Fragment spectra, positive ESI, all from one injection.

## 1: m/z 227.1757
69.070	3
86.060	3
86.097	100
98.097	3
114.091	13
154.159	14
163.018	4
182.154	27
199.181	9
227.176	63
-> Composition C12H23N2O2+; not identified further. Likely class: Carboxylic acids and derivatives. Possibly formed in the source. Estimated probability 1.00. Eluted at 6.8 min.
Peak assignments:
86.097 C5H12N+
114.091 C6H12NO+
154.159 C10H20N+ (loss of C2H3NO2)
182.154 C11H20NO+ (loss of CH3NO)
199.181 C11H23N2O+ (loss of CO)
227.176 C12H23N2O2+ precursor

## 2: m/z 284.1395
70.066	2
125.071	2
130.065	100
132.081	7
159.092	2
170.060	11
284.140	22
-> Putatively cyclo(L-Trp-L-Pro) (C16H17N3O2, [M+H]+): O=C1NC(Cc2c[nH]c3ccccc23)C(=O)N2CCCC12. Compound class: Carboxylic acids and derivatives. Eluted at 6.6 min.
Peak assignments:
70.066 C4H8N+ pyrrolinium (proline/pyrrolidine immonium)
125.071 C6H9N2O+
130.065 C9H8N+ indolylmethyl (quinolinium)
132.081 C9H10N+
159.092 C10H11N2+ tryptophan immonium
170.060 C11H8NO+
284.140 C16H18N3O2+ precursor

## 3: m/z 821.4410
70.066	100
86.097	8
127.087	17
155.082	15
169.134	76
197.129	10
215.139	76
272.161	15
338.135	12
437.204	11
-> Likely formula C38H60N8O12 ([M+H]+, ion C38H61N8O12+). Likely class: Polypeptides. Estimated probability 0.97. Eluted at 6.9 min.
Ranked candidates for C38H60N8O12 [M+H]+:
CC(C)CC(NC(=O)C(NC(=O)C1CCCN1C(=O)C(CCC(=O)O)NC(=O)C1CCC(=O)N1)C(C)C)C(=O)NCC(=O)N1CCCC1C(=O)NC(C(=O)O)C(C)C (in silico), p=0.19
none of these, p=0.81
Peak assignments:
70.066 C4H8N+
86.097 C5H12N+
127.087 C6H11N2O+
155.082 C7H11N2O2+
169.134 C9H17N2O+
197.129 C10H17N2O2+
215.139 C10H19N2O3+
272.161 C12H22N3O4+

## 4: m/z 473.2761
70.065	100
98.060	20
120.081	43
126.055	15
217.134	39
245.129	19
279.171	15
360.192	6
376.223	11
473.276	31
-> Likely formula C25H36N4O5 ([M+H]+, ion C25H37N4O5+). Likely class: Polypeptides. Estimated probability 1.00. Eluted at 6.8 min.
Ranked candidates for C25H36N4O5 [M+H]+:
CC(C)CC(NC(=O)C(Cc1ccccc1)NC(=O)C1CCCN1C(=O)C1CCCN1)C(=O)O (in silico), p=0.16
CCC(C)C(NC(=O)C(Cc1ccccc1)NC(=O)C1CCCN1C(=O)C1CCCN1)C(=O)O (in silico), p=0.07
none of these, p=0.77
Peak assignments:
70.065 C4H8N+
98.060 C5H8NO+
120.081 C8H10N+
126.055 C6H8NO2+
217.134 C13H17N2O+
245.129 C14H17N2O2+
279.171 C15H23N2O3+
360.192 C19H26N3O4+
376.223 C20H30N3O4+ (loss of C5H7NO)
473.276 C25H37N4O5+ precursor

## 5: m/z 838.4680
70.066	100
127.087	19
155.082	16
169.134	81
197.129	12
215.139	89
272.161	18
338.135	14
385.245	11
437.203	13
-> Likely formula C38H60N8O12 ([M+NH4]+, ion C38H64N9O12+). Estimated probability 0.94. Eluted at 6.9 min.
Ranked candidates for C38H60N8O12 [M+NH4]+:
CC(C)CC(NC(=O)C(NC(=O)C1CCCN1C(=O)C(CCC(=O)O)NC(=O)C1CCC(=O)N1)C(C)C)C(=O)NCC(=O)N1CCCC1C(=O)NC(C(=O)O)C(C)C (in silico), p=0.21
none of these, p=0.79
Peak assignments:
70.066 C4H8N+
127.087 C6H11N2O+
155.082 C7H11N2O2+
169.134 C9H17N2O+
197.129 C10H17N2O2+
215.139 C10H19N2O3+
272.161 C12H22N3O4+

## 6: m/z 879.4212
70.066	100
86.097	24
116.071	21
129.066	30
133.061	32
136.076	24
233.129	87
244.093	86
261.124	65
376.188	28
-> Likely formula C43H58N8O12 ([M+H]+, ion C43H59N8O12+). Estimated probability 0.99. Eluted at 7.0 min.
Peak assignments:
70.066 C4H8N+
86.097 C5H12N+
116.071 C5H10NO2+
129.066 C5H9N2O2+
133.061 C4H9N2O3+
136.076 C8H10NO+
233.129 C13H17N2O2+
244.093 C9H14N3O5+
261.124 C14H17N2O3+

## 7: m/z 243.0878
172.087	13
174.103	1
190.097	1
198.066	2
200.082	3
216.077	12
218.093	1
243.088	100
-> lumichrome, C12H10N4O2, [M+H]+, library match (level 2). SMILES Cc1cc2nc3nc(O)nc(O)c3nc2cc1C. Compound class: Organoheterocyclic compounds > Pteridines and derivatives. Eluted at 6.9 min.
Peak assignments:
172.087 C10H10N3+ (loss of C2HNO2)
198.066 C11H8N3O+ (loss of CH3NO)
200.082 C11H10N3O+ (loss of HNCO)
216.077 C11H10N3O2+ (loss of HCN)
243.088 C12H11N4O2+ precursor

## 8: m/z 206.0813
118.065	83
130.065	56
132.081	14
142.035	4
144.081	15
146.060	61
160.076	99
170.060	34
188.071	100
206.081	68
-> Putatively Indolelactic acid (C11H11NO3, [M+H]+): C(c1c[nH]c2ccccc12)C(O)C(=O)O. Compound class: Organoheterocyclic compounds / Indoles and derivatives. Eluted at 6.3 min.
Peak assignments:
118.065 C8H8N+ (loss of C3H4O3)
130.065 C9H8N+ indolylmethyl (quinolinium)
132.081 C9H10N+ (loss of C2H2O3)
144.081 C10H10N+ (loss of CH2O3)
146.060 C9H8NO+ (loss of C2H4O2)
160.076 C10H10NO+ (loss of CH2O2)
170.060 C11H8NO+ (loss of 2 H2O)
188.071 C11H10NO2+ (loss of H2O)
206.081 C11H12NO3+ precursor

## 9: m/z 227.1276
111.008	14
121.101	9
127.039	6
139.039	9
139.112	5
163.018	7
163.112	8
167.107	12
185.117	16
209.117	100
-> Likely formula C12H18O4 ([M+H]+, ion C12H19O4+). Estimated probability 0.97. Eluted at 7.1 min.
Peak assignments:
111.008 C5H3O3+
121.101 C9H13+
127.039 C6H7O3+
139.039 C7H7O3+ (loss of C5H12O)
139.112 C9H15O+ (loss of C3H4O3)
163.112 C11H15O+ (loss of CH2O2 + H2O)
167.107 C10H15O2+ (loss of C2H4O2)
185.117 C10H17O3+ (loss of C2H2O)
209.117 C12H17O3+ (loss of H2O)

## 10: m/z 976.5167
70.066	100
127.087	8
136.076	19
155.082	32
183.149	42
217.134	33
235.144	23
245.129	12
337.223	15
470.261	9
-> Likely formula C49H69N9O12 ([M+H]+, ion C49H70N9O12+). Likely class: Carboxylic acids and derivatives. Estimated probability 0.94. Eluted at 6.5 min.
Ranked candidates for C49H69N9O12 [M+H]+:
CCC(C)C(NC(=O)C1CCCN1C(=O)CNC(=O)C1CCCN1C(=O)C(Cc1ccccc1)NC(=O)C1CCCN1C(=O)C(NC(=O)C(N)Cc1ccc(O)cc1)C(C)C)C(=O)NC(CO)C(=O)O (in silico), p=0.11
none of these, p=0.89
Peak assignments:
70.066 C4H8N+
127.087 C6H11N2O+
136.076 C8H10NO+
155.082 C7H11N2O2+
183.149 C10H19N2O+
217.134 C13H17N2O+
235.144 C13H19N2O2+
245.129 C14H17N2O2+

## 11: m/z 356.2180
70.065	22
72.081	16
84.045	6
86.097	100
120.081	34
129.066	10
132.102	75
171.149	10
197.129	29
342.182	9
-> Composition C17H30N3O5+; not identified further. Estimated probability 1.00. Eluted at 6.8 min.
Peak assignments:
70.065 C4H8N+
72.081 C4H10N+
84.045 C4H6NO+
86.097 C5H12N+
120.081 C8H10N+
129.066 C5H9N2O2+
132.102 C6H14NO2+
171.149 C9H19N2O+
197.129 C10H17N2O2+

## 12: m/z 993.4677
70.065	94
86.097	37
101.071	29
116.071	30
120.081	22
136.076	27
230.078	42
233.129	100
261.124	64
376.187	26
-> Composition C47H65N10O14+; not identified further. Likely class: Polypeptides. Estimated probability 0.98. Eluted at 6.9 min.
Peak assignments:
70.065 C4H8N+
86.097 C5H12N+
101.071 C4H9N2O+
116.071 C5H10NO2+
120.081 C8H10N+
136.076 C8H10NO+
230.078 C8H12N3O5+
233.129 C13H17N2O2+
261.124 C14H17N2O3+

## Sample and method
Sample origin: Bacteroides thetaiotaomicron
MS platform: Q Exactive
Preparation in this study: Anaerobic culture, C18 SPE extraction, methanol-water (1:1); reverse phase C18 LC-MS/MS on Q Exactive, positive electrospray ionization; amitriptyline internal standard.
Extract: C18 SPE, methanol-water (1:1)
Method: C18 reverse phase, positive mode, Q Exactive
Strain: VPI-5482
Time: 72 h
Medium: PSB
Treatment: Buns extract
Dataset: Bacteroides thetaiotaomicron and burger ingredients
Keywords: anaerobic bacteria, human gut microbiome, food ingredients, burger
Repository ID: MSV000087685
